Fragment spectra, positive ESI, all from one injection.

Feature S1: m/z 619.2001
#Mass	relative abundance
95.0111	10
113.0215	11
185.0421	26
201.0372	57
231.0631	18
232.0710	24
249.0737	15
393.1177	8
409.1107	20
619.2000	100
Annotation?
Likely formula C28H36O14 ([M+Na]+, ion C28H36NaO14+). Confidence 0.95. Eluted at 4.4 min.
Annotated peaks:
m/z 619.2000 C28H36NaO14+ (precursor)
m/z 409.1107 C17H22NaO10+
m/z 249.0737 C11H14NaO5+
m/z 232.0710 C11H13NaO4+•
m/z 231.0631 C11H12NaO4+
m/z 201.0372 C6H10NaO6+
m/z 185.0421 C6H10NaO5+
m/z 113.0215 C3H6NaO3+
m/z 95.0111 C3H4NaO2+

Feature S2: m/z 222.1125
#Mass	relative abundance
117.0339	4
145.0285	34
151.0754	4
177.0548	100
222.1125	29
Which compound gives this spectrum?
Ion formula C12H16NO3+; adduct and structure open. Confidence 1.00. Eluted at 4.2 min.
Annotated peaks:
m/z 222.1125 C12H16NO3+ (precursor)
m/z 177.0548 C10H9O3+ (C2H7N lost)
m/z 145.0285 C9H5O2+ (C3H11NO lost)

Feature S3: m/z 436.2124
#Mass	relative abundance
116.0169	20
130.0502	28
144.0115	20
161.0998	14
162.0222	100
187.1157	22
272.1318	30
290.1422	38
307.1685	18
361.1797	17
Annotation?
Likely formula C18H33N3O7S ([M+H]+, ion C18H34N3O7S+). Confidence 0.97. Eluted at 4.6 min.
Annotated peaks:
m/z 361.1797 C16H29N2O5S+ (C2H5NO2 lost)
m/z 307.1685 C13H27N2O4S+
m/z 290.1422 C13H24NO4S+
m/z 272.1318 C13H22NO3S+
m/z 187.1157 C10H19OS+
m/z 162.0222 C5H8NO3S+
m/z 161.0998 C8H17OS+
m/z 144.0115 C5H6NO2S+
m/z 130.0502 C5H8NO3+
m/z 116.0169 C4H6NOS+

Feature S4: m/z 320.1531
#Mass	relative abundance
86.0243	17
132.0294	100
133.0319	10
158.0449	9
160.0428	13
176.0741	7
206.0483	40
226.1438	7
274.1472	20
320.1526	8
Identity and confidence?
Likely formula C14H25NO5S ([M+H]+, ion C14H26NO5S+). Class: Carboxylic acids and derivatives. Confidence 0.93. Eluted at 4.6 min.
Annotated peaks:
m/z 320.1526 C14H26NO5S+ (precursor)
m/z 274.1472 C13H24NO3S+ (CH2O2 lost)
m/z 226.1438 C12H20NO3+ (C2H6O2S lost)
m/z 206.0483 C7H12NO4S+
m/z 176.0741 C7H14NO2S+
m/z 160.0428 C6H10NO2S+
m/z 158.0449 C6H8NO4+
m/z 132.0294 C4H6NO4+
m/z 86.0243 C3H4NO2+
Structure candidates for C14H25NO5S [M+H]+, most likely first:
CCCCCC(=O)CC(NC(CCSC)C(=O)O)C(=O)O (in silico), p=0.17
something else, p=0.83

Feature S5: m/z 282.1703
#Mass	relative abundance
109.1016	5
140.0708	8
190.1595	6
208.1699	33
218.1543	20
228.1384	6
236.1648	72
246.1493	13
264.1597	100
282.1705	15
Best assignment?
Likely formula C15H23NO4 ([M+H]+, ion C15H24NO4+). Confidence 0.85. Eluted at 4.3 min.
Annotated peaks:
m/z 282.1705 C15H24NO4+ (precursor)
m/z 264.1597 C15H22NO3+ (H2O lost)
m/z 246.1493 C15H20NO2+ (2 H2O lost)
m/z 236.1648 C14H22NO2+ (CH2O2 lost)
m/z 228.1384 C15H18NO+ (3 H2O lost)
m/z 218.1543 C14H20NO+ (CH2O2 + H2O lost)
m/z 208.1699 C13H22NO+ (C2H2O3 lost)
m/z 190.1595 C13H20N+ (C2H4O4 lost)
m/z 140.0708 C7H10NO2+
m/z 109.1016 C8H13+
Structure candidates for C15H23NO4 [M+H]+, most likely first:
Myxofacycline C, CC(C)CCCCC(=O)c1cc(CCCC(=O)O)no1, p=0.09
CCC1C(=O)NC(C=O)(C(O)C2C=CCCC2)C1(C)O, p=0.07
Dainic Acid A, CC(C)=CCC=C(C)C1CNC(C(=O)O)C1CC(=O)O, p=0.06
CC12OC(=O)C1(CC1CCCCC1)NC(=O)C2CCO (in silico), p=0.04
CC=CCCCCC(O)C12NC(=O)C(C)C1(C)OC2=O, p=0.04
something else, p=0.70

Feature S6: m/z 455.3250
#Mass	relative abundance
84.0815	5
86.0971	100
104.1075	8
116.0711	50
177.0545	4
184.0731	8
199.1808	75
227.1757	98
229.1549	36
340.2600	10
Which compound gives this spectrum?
Likely formula C23H42N4O5 ([M+H]+, ion C23H43N4O5+). Confidence 0.99. Eluted at 4.7 min.
Annotated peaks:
m/z 340.2600 C18H34N3O3+
m/z 229.1549 C11H21N2O3+
m/z 227.1757 C12H23N2O2+
m/z 199.1808 C11H23N2O+
m/z 177.0545 C10H9O3+
m/z 116.0711 C5H10NO2+
m/z 104.1075 C5H14NO+
m/z 86.0971 C5H12N+
m/z 84.0815 C5H10N+

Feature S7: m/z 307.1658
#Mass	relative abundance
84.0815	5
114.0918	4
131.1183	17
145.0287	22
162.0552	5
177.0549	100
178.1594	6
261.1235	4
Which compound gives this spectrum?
N-(4-acetamidobutyl)-3-(4-hydroxy-3-methoxyphenyl)prop-2-enamide, C16H22N2O4, [M+H]+, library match (level 2). SMILES COc1cc(C=CC(=O)NCCCCNC(C)=O)ccc1O. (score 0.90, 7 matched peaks). Eluted at 4.0 min.
Annotated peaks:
m/z 177.0549 C10H9O3+ feruloyl acylium
m/z 145.0287 C9H5O2+
m/z 131.1183 C6H15N2O+
m/z 114.0918 C6H12NO+

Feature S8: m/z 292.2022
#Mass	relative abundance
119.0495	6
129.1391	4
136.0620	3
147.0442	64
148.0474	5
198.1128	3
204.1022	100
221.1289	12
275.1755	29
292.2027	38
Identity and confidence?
Ion formula C16H26N3O2+; adduct and structure open. Confidence 1.00. Eluted at 4.1 min.
Annotated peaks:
m/z 292.2027 C16H26N3O2+ (precursor)
m/z 275.1755 C16H23N2O2+ (NH3 lost)
m/z 221.1289 C12H17N2O2+ (C4H9N lost)
m/z 204.1022 C12H14NO2+ (C4H12N2 lost)
m/z 147.0442 C9H7O2+
m/z 119.0495 C8H7O+

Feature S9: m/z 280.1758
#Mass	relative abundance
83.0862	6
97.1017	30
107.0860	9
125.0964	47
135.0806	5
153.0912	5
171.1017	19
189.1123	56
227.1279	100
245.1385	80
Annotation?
Likely formula C12H22O6 ([M+NH4]+, ion C12H26NO6+). Confidence 0.99. Eluted at 4.4 min.
Annotated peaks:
m/z 245.1385 C12H21O5+ (H2O + NH3 lost)
m/z 227.1279 C12H19O4+ (2 H2O + NH3 lost)
m/z 189.1123 C9H17O4+ (C3H9NO2 lost)
m/z 171.1017 C9H15O3+
m/z 153.0912 C9H13O2+
m/z 135.0806 C9H11O+
m/z 125.0964 C8H13O+
m/z 107.0860 C8H11+
m/z 97.1017 C7H13+
m/z 83.0862 C6H11+

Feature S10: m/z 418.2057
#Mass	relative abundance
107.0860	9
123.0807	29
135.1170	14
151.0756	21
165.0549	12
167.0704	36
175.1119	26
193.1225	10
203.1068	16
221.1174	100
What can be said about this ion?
Likely formula C19H28O9 ([M+NH4]+, ion C19H32NO9+). Confidence 0.97. Eluted at 4.2 min.
Annotated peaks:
m/z 221.1174 C13H17O3+
m/z 203.1068 C13H15O2+
m/z 193.1225 C12H17O2+
m/z 175.1119 C12H15O+
m/z 167.0704 C9H11O3+
m/z 165.0549 C9H9O3+
m/z 151.0756 C9H11O2+
m/z 135.1170 C10H15+
m/z 123.0807 C8H11O+
m/z 107.0860 C8H11+

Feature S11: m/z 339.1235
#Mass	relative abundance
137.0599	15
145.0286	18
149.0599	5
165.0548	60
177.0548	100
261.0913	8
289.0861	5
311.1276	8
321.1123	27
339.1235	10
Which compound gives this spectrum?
Ion formula C20H19O5+; adduct and structure open. Confidence 1.00. Eluted at 4.7 min.
Annotated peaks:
m/z 339.1235 C20H19O5+ (precursor)
m/z 321.1123 C20H17O4+ (H2O lost)
m/z 311.1276 C19H19O4+ (CO lost)
m/z 289.0861 C19H13O3+ (CH6O2 lost)
m/z 261.0913 C18H13O2+ (C2H6O3 lost)
m/z 177.0548 C10H9O3+
m/z 165.0548 C9H9O3+
m/z 149.0599 C9H9O2+
m/z 145.0286 C9H5O2+
m/z 137.0599 C8H9O2+

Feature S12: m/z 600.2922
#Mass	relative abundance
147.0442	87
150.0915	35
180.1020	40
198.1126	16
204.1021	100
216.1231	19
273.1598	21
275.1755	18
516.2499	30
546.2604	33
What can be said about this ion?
Likely formula C31H41N3O9 ([M+H]+, ion C31H42N3O9+). Confidence 0.96. Eluted at 4.1 min.
Annotated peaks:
m/z 546.2604 C31H36N3O6+ (3 H2O lost)
m/z 516.2499 C30H34N3O5+ (CH8O4 lost)
m/z 275.1755 C16H23N2O2+
m/z 273.1598 C16H21N2O2+
m/z 216.1231 C10H18NO4+
m/z 204.1021 C12H14NO2+
m/z 198.1126 C10H16NO3+
m/z 180.1020 C10H14NO2+
m/z 150.0915 C9H12NO+
m/z 147.0442 C9H7O2+
Structure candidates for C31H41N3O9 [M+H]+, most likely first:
O=C(C=Cc1ccc(O)cc1)NCCCN(CCCCNCC(=O)C(O)C(O)C(O)CO)C(=O)C=Cc1ccc(O)cc1 (in silico), p=0.14
something else, p=0.86

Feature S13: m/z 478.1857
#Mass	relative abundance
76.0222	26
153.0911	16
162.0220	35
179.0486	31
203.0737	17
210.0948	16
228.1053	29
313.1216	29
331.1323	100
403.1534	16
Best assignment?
Likely formula C19H31N3O9S ([M+H]+, ion C19H32N3O9S+). Confidence 0.98. Eluted at 4.3 min.
Annotated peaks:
m/z 403.1534 C17H27N2O7S+ (C2H5NO2 lost)
m/z 331.1323 C14H23N2O5S+
m/z 313.1216 C14H21N2O4S+
m/z 228.1053 C11H18NO2S+
m/z 210.0948 C11H16NOS+
m/z 203.0737 C9H15O3S+
m/z 162.0220 C5H8NO3S+
m/z 153.0911 C9H13O2+
m/z 76.0222 C2H6NS+
Structure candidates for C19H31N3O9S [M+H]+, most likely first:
CCCCCC(=O)C(CC(=O)O)SCC(NC(=O)CCC(N)C(=O)O)C(=O)NCC(=O)O (in silico), p=0.05
NC(CCC(=O)NC(CSC1CC(=O)OC1CCCCCO)C(=O)NCC(=O)O)C(=O)O (in silico), p=0.04
CCCCCC(=O)CC(SCC(NC(=O)CCC(N)C(=O)O)C(=O)NCC(=O)O)C(=O)O (in silico), p=0.03
something else, p=0.88

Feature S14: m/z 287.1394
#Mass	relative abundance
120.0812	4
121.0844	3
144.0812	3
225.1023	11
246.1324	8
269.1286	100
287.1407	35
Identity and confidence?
Likely formula C16H18N2O3 ([M+H]+, ion C16H19N2O3+). Confidence 0.94. Eluted at 4.0 min.
Annotated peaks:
m/z 287.1407 C16H19N2O3+ (precursor)
m/z 269.1286 C16H17N2O2+ (H2O lost)
m/z 225.1023 C14H13N2O+ (C2H6O2 lost)
m/z 120.0812 C8H10N+
Structure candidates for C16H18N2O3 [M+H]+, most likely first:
CC(O)C(O)CC(O)c1nccc2c1[nH]c1ccccc12, p=0.13
something else, p=0.87

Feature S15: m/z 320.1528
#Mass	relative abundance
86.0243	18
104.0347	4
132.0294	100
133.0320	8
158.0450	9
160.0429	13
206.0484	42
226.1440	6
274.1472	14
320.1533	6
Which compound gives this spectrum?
Likely formula C14H25NO5S ([M+H]+, ion C14H26NO5S+). Confidence 0.93. Eluted at 3.9 min.
Annotated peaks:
m/z 320.1533 C14H26NO5S+ (precursor)
m/z 274.1472 C13H24NO3S+ (CH2O2 lost)
m/z 226.1440 C12H20NO3+ (C2H6O2S lost)
m/z 206.0484 C7H12NO4S+
m/z 160.0429 C6H10NO2S+
m/z 158.0450 C6H8NO4+
m/z 132.0294 C4H6NO4+
m/z 104.0347 C3H6NO3+
m/z 86.0243 C3H4NO2+
Structure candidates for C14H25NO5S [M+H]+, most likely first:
CCCCCC(=O)CC(NC(CCSC)C(=O)O)C(=O)O (in silico), p=0.17
something else, p=0.83

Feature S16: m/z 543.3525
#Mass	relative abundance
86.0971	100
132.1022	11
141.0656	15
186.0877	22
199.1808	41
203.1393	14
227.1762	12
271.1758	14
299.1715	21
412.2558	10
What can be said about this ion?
Likely formula C25H46N6O7 ([M+H]+, ion C25H47N6O7+). Confidence 0.96. Eluted at 4.1 min.
Annotated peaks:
m/z 412.2558 C19H34N5O5+
m/z 299.1715 C13H23N4O4+
m/z 271.1758 C12H23N4O3+
m/z 227.1762 C12H23N2O2+
m/z 203.1393 C9H19N2O3+
m/z 199.1808 C11H23N2O+
m/z 186.0877 C7H12N3O3+
m/z 141.0656 C6H9N2O2+
m/z 132.1022 C6H14NO2+
m/z 86.0971 C5H12N+

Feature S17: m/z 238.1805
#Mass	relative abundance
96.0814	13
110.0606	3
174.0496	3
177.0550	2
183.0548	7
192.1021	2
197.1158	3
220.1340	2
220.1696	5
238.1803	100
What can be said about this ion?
Ion formula C14H24NO2+; adduct and structure open. Confidence 0.96. Eluted at 4.3 min.
Annotated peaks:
m/z 238.1803 C14H24NO2+ (precursor)
m/z 220.1696 C14H22NO+ (H2O lost)
m/z 110.0606 C6H8NO+
m/z 96.0814 C6H10N+

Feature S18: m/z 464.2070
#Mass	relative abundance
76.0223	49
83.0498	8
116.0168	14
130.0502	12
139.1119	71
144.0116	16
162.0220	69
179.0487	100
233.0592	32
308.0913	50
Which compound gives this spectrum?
Likely formula C19H33N3O8S ([M+H]+, ion C19H34N3O8S+). Class: Carboxylic acids and derivatives. Confidence 0.99. Eluted at 4.1 min.
Annotated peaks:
m/z 308.0913 C10H18N3O6S+
m/z 162.0220 C5H8NO3S+
m/z 144.0116 C5H6NO2S+
m/z 139.1119 C9H15O+
m/z 130.0502 C5H8NO3+
m/z 116.0168 C4H6NOS+
m/z 83.0498 C5H7O+
m/z 76.0223 C2H6NS+
Structure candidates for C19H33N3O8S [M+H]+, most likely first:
GSHNA, CCCCCC1OC(O)CC1SCC(NC(=O)CCC(N)C(=O)O)C(=O)NCC(=O)O, p=0.43
4-hydroxynonenal glutathione, CCCCCC(O)C(CC=O)SCC(NC(=O)CCC(N)C(=O)O)C(=O)NCC(=O)O, p=0.22
CCCCCC(O)CC=C(O)NC(CCC(=O)NC(CS)C(=O)NCC(=O)O)C(=O)O, p=0.03
something else, p=0.32

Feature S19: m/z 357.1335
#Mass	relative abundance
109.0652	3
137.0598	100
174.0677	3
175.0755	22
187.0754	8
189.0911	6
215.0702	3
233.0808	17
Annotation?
Ion formula C20H21O6+; adduct and structure open. Confidence 1.00. Eluted at 4.6 min.
Annotated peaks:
m/z 233.0808 C13H13O4+
m/z 189.0911 C12H13O2+
m/z 187.0754 C12H11O2+
m/z 175.0755 C11H11O2+
m/z 137.0598 C8H9O2+

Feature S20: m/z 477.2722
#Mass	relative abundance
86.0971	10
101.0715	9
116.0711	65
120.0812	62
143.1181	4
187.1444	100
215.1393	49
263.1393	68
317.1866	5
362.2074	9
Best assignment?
Likely formula C24H36N4O6 ([M+H]+, ion C24H37N4O6+). Confidence 0.99. Eluted at 4.3 min.
Annotated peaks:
m/z 362.2074 C19H28N3O4+
m/z 317.1866 C18H25N2O3+
m/z 263.1393 C14H19N2O3+
m/z 215.1393 C10H19N2O3+
m/z 187.1444 C9H19N2O2+
m/z 120.0812 C8H10N+
m/z 116.0711 C5H10NO2+
m/z 101.0715 C4H9N2O+
m/z 86.0971 C5H12N+
Structure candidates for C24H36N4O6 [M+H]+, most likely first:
CCC(C)C(NC(=O)C(N)C(C)O)C(=O)NC(Cc1ccccc1)C(=O)N1CCCC1C(=O)O (in silico), p=0.19
CC(C)CC(NC(=O)C(N)C(C)O)C(=O)NC(Cc1ccccc1)C(=O)N1CCCC1C(=O)O (in silico), p=0.03
something else, p=0.78

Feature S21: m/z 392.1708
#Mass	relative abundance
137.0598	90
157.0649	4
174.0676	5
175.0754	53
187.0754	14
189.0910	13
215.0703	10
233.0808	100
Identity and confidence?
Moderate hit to Nortrachelogenin, COc1cc(CC2COC(=O)C2(O)Cc2ccc(O)c(OC)c2)ccc1O; C20H22O7 as [M+NH4]+. The formula is firmer than the structure. Eluted at 4.6 min.
Annotated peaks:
m/z 233.0808 C13H13O4+
m/z 189.0910 C12H13O2+
m/z 187.0754 C12H11O2+
m/z 175.0754 C11H11O2+
m/z 157.0649 C11H9O+
m/z 137.0598 C8H9O2+

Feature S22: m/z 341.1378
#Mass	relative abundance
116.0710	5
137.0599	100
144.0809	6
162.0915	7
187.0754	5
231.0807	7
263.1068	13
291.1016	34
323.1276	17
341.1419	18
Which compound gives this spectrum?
Ion formula C20H21O5+; adduct and structure open. Confidence 1.00. Eluted at 3.9 min.
Annotated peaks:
m/z 341.1419 C20H21O5+ (precursor)
m/z 323.1276 C20H19O4+ (H2O lost)
m/z 291.1016 C19H15O3+ (CH6O2 lost)
m/z 263.1068 C18H15O2+ (C2H6O3 lost)
m/z 231.0807 C17H11O+
m/z 187.0754 C12H11O2+
m/z 137.0599 C8H9O2+
Structure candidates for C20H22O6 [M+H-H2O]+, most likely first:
pinoresinol, COc1cc(C2OCC3C(c4ccc(O)c(OC)c4)OCC23)ccc1O, p=0.24
Dehydrodiconiferyl alcohol, COc1cc(C2Oc3c(OC)cc(C=CCO)cc3C2CO)ccc1O, p=0.03
something else, p=0.73

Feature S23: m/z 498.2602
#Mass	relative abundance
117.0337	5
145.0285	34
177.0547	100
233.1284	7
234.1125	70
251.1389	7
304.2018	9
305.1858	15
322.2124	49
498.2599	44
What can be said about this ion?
C27H35N3O6, seen as [M+H]+. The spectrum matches Di-feruloyl-spermidine, C(=Cc1ccc(O)c(OC)c1)C(=O)NCCCNCCCCNC(=O)C=Cc1ccc(O)c(OC)c1 (MSI level 2). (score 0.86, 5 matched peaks). Eluted at 4.3 min.
Annotated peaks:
m/z 498.2599 C27H36N3O6+ (precursor)
m/z 322.2124 C17H28N3O3+
m/z 305.1858 C17H25N2O3+
m/z 234.1125 C13H16NO3+
m/z 177.0547 C10H9O3+ feruloyl acylium
m/z 145.0285 C9H5O2+

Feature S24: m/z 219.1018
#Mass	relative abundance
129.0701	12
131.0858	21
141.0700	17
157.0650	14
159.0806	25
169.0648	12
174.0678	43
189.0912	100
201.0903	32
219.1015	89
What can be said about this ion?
Ion formula C13H15O3+; adduct and structure open. Confidence 1.00. Eluted at 4.4 min.
Annotated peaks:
m/z 219.1015 C13H15O3+ (precursor)
m/z 189.0912 C12H13O2+ (CH2O lost)
m/z 174.0678 C11H10O2+•
m/z 169.0648 C12H9O+ (CH6O2 lost)
m/z 159.0806 C11H11O+ (C2H4O2 lost)
m/z 157.0650 C11H9O+ (C2H6O2 lost)
m/z 141.0700 C11H9+ (C2H6O3 lost)
m/z 131.0858 C10H11+ (C3H4O3 lost)
m/z 129.0701 C10H9+ (C3H6O3 lost)

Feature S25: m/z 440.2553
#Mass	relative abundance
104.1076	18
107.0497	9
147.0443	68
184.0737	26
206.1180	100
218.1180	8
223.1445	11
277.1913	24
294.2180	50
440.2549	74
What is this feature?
Likely formula C25H33N3O4 ([M+H]+, ion C25H34N3O4+). Confidence 0.79. Eluted at 4.0 min.
Annotated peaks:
m/z 440.2549 C25H34N3O4+ (precursor)
m/z 294.2180 C16H28N3O2+
m/z 277.1913 C16H25N2O2+
m/z 223.1445 C12H19N2O2+
m/z 218.1180 C13H16NO2+
m/z 206.1180 C12H16NO2+
m/z 184.0737 C9H12O4+•
m/z 147.0443 C9H7O2+
m/z 107.0497 C7H7O+
m/z 104.1076 C5H14NO+
Structure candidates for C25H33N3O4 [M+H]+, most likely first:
O=C(C=Cc1ccc(O)cc1)NCCCCNCCCNC(=O)CCc1ccc(O)cc1 (in silico), p=0.06
NCCCCN(CCCNC(=O)CCc1ccc(O)cc1)C(=O)C=Cc1ccc(O)cc1 (in silico), p=0.04
something else, p=0.90

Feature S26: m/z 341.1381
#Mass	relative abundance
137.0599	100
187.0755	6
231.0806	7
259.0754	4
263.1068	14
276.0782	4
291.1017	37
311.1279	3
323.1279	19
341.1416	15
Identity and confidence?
Ion formula C20H21O5+; adduct and structure open. Confidence 1.00. Eluted at 4.3 min.
Annotated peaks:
m/z 341.1416 C20H21O5+ (precursor)
m/z 323.1279 C20H19O4+ (H2O lost)
m/z 291.1017 C19H15O3+ (CH6O2 lost)
m/z 263.1068 C18H15O2+ (C2H6O3 lost)
m/z 259.0754 C18H11O2+ (C2H10O3 lost)
m/z 231.0806 C17H11O+
m/z 187.0755 C12H11O2+
m/z 137.0599 C8H9O2+

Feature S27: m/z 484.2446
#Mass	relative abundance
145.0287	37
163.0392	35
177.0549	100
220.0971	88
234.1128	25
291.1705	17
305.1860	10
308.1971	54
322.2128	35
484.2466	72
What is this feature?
[M+H]+ of C26H33N3O6. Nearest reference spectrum Caffeoyl,feruloyl-spermidine, COc1cc(C=CC(=O)NCCCCNCCCNC(=O)C=Cc2ccc(O)c(O)c2)ccc1O; the fit is partial, so an isomer is as likely. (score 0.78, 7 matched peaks). Eluted at 4.0 min.
Annotated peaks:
m/z 484.2466 C26H34N3O6+ (precursor)
m/z 322.2128 C17H28N3O3+
m/z 308.1971 C16H26N3O3+
m/z 291.1705 C16H23N2O3+
m/z 220.0971 C12H14NO3+
m/z 177.0549 C10H9O3+
m/z 163.0392 C9H7O3+

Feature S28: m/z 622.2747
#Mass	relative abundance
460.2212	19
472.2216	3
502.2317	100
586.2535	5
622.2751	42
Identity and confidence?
Likely formula C31H41N3O9 ([M+Na]+, ion C31H41N3NaO9+). Confidence 0.90. Eluted at 4.1 min.
Annotated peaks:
m/z 622.2751 C31H41N3NaO9+ (precursor)
m/z 502.2317 C27H33N3NaO5+
m/z 460.2212 C25H31N3NaO4+

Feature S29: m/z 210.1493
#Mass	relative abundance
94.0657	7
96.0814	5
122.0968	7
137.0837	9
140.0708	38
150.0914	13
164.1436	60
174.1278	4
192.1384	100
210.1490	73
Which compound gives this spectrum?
Likely formula C12H19NO2 ([M+H]+, ion C12H20NO2+). Confidence 0.82. Eluted at 4.5 min.
Annotated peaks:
m/z 210.1490 C12H20NO2+ (precursor)
m/z 192.1384 C12H18NO+ (H2O lost)
m/z 174.1278 C12H16N+ (2 H2O lost)
m/z 164.1436 C11H18N+ (CH2O2 lost)
m/z 150.0914 C9H12NO+ (C3H8O lost)
m/z 140.0708 C7H10NO2+ (C5H10 lost)
m/z 122.0968 C8H12N+ (C4H8O2 lost)
m/z 96.0814 C6H10N+
m/z 94.0657 C6H8N+

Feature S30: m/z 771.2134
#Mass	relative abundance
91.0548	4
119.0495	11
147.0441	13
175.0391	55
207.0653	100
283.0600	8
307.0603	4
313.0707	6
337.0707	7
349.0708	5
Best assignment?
Ion formula C37H39O18+; adduct and structure open. Confidence 0.99. Eluted at 4.4 min.
Annotated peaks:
m/z 349.0708 C20H13O6+
m/z 337.0707 C19H13O6+
m/z 313.0707 C17H13O6+
m/z 283.0600 C16H11O5+
m/z 207.0653 C11H11O4+
m/z 175.0391 C10H7O3+
m/z 147.0441 C9H7O2+
m/z 119.0495 C8H7O+

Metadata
Species: Mus musculus
Instrument: Q Exactive
Preparation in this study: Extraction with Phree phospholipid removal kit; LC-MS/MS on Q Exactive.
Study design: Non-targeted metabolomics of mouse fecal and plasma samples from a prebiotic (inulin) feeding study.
Treatment: inulin prebiotic
Extract: Phree phospholipid removal kit
Data set: Plasma and Fecal Samples
